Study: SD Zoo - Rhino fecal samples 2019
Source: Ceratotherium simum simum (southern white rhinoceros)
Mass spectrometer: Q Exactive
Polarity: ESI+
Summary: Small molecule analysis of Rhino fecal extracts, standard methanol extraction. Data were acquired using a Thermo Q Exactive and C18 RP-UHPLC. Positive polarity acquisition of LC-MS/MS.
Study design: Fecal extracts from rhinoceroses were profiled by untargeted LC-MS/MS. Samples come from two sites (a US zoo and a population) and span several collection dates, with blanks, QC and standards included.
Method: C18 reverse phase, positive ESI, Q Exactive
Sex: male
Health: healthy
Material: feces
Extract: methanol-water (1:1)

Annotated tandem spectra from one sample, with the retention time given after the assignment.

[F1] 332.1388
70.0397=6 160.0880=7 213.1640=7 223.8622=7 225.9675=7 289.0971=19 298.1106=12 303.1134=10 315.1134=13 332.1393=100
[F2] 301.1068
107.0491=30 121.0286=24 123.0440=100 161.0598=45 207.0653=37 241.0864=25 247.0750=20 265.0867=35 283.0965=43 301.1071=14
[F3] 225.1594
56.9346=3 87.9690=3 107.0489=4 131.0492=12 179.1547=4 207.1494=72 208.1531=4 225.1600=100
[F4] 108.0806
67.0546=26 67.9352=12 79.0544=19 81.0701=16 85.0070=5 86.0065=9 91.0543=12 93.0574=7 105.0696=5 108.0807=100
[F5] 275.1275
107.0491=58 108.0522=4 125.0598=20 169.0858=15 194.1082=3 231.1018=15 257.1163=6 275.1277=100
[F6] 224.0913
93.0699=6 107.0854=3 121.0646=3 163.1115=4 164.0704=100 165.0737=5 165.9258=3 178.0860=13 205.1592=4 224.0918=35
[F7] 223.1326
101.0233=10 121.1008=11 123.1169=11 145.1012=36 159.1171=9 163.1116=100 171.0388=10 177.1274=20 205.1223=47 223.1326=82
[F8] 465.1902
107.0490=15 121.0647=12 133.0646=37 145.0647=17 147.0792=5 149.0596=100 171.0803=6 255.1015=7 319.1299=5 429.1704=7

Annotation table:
F1 (332.1388): Tentative composition C20H18N3O2+. It comes off at 3.2 min.
Peak assignments: m/z 160.0880 C11H12O+• | m/z 289.0971 C18H13N2O2+ | m/z 298.1106 C20H14N2O+• | m/z 303.1134 C19H15N2O2+ | m/z 315.1134 C20H15N2O2+ | m/z 332.1393 C20H18N3O2+ precursor
F2 (301.1068): Ion C17H17O5+, likely [M+H]+ of C17H16O5; structure open. It comes off at 3.0 min.
Peak assignments: m/z 107.0491 C7H7O+ | m/z 121.0286 C7H5O2+ | m/z 123.0440 C7H7O2+ | m/z 161.0598 C10H9O2+ | m/z 207.0653 C11H11O4+ | m/z 241.0864 C15H13O3+ | m/z 247.0750 C17H11O2+ | m/z 265.0867 C17H13O3+ | m/z 283.0965 C17H15O4+ | m/z 301.1071 C17H17O5+ precursor
F3 (225.1594): Ion C12H21N2O2+, likely [M+H]+ of C12H20N2O2; structure open. It comes off at 2.4 min.
Peak assignments: m/z 107.0489 C7H7O+ | m/z 179.1547 C11H19N2+ | m/z 207.1494 C12H19N2O+ | m/z 225.1600 C12H21N2O2+ precursor
Candidates for C12H20N2O2 [M+H]+, with the chance of each: 8-(1-methylimidazol-2-yl)octanoic acid, Cn1ccnc1CCCCCCCC(=O)O 15% | other 85%
F4 (108.0806): The ion is C7H10N+. It comes off at 3.7 min.
Peak assignments: m/z 67.0546 C5H7+ | m/z 79.0544 C6H7+ | m/z 81.0701 C6H9+ | m/z 91.0543 C7H7+ | m/z 93.0574 C6H7N+• | m/z 108.0807 C7H10N+ precursor
F5 (275.1275): The ion is C16H19O4+. It comes off at 3.2 min.
Peak assignments: m/z 107.0491 C7H7O+ | m/z 125.0598 C7H9O2+ | m/z 169.0858 C9H13O3+ | m/z 231.1018 C14H15O3+ | m/z 257.1163 C16H17O3+ | m/z 275.1277 C16H19O4+ precursor
F6 (224.0913): The ion is C11H14NO4+. (p = 1.00). It comes off at 3.5 min.
Peak assignments: m/z 93.0699 C7H9+ | m/z 164.0704 C9H10NO2+ | m/z 178.0860 C10H12NO2+ | m/z 224.0918 C11H14NO4+ precursor
F7 (223.1326): The ion is C13H19O3+. (p = 0.99). It comes off at 3.4 min.
Peak assignments: m/z 101.0233 C4H5O3+ | m/z 121.1008 C9H13+ | m/z 123.1169 C9H15+ | m/z 145.1012 C11H13+ | m/z 159.1171 C12H15+ | m/z 163.1116 C11H15O+ | m/z 177.1274 C12H17O+ | m/z 205.1223 C13H17O2+ | m/z 223.1326 C13H19O3+ precursor
F8 (465.1902): Tentative composition C27H29O7+. It comes off at 3.6 min.
Peak assignments: m/z 107.0490 C7H7O+ | m/z 121.0647 C8H9O+ | m/z 133.0646 C9H9O+ | m/z 145.0647 C10H9O+ | m/z 149.0596 C9H9O2+ | m/z 171.0803 C12H11O+ | m/z 255.1015 C16H15O3+ | m/z 429.1704 C27H25O5+
